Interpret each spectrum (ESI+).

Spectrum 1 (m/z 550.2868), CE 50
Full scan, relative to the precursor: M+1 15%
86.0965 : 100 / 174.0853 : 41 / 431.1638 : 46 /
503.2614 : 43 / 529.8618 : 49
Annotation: No confident match or formula. Retention 148 s.

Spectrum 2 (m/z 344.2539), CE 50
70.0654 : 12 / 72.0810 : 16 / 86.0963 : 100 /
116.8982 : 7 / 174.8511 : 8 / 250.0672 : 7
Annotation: Ion formula C17H34N3O4+; adduct and structure open. Retention 165 s.
Assigned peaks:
70.0654 C4H8N+
72.0810 C4H10N+
86.0963 C5H12N+

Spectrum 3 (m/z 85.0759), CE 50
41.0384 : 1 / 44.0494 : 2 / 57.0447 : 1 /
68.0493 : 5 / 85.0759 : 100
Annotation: Ion formula C4H9N2+; adduct and structure open. Retention 180 s.
Assigned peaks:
41.0384 C3H5+ (CH4N2 lost)
44.0494 C2H6N+ (C2H3N lost)
57.0447 C2H5N2+ (C2H4 lost)
68.0493 C4H6N+ (NH3 lost)
85.0759 precursor

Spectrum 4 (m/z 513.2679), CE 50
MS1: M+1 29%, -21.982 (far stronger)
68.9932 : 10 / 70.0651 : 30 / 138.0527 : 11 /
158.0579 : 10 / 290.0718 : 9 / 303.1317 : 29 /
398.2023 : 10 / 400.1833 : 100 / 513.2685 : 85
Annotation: C25H38N4NaO6+; most likely C25H38N4O6 as [M+Na]+. No structure assigned. Retention 184 s.
Assigned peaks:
70.0651 C4H8N+
138.0527 C5H9NNaO2+
158.0579 C8H9NNaO+
303.1317 C14H20N2NaO4+
400.1833 C19H27N3NaO5+ (C6H11NO lost)
513.2685 precursor

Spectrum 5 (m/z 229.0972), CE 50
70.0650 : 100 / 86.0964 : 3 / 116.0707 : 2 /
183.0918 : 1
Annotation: Ion formula C13H13N2O2+; adduct and structure open. Another ion of the same compound would help confirm this. Retention 215 s.
Assigned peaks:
70.0650 C4H8N+ (C9H5NO2 lost)

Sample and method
Organism: Escherichia coli
Acquired on: Thermo Orbitrap Exploris 240
Dose: 4x MIC
Material: culture supernatant
Time: 4 h
Strain: clinical isolate
Dataset: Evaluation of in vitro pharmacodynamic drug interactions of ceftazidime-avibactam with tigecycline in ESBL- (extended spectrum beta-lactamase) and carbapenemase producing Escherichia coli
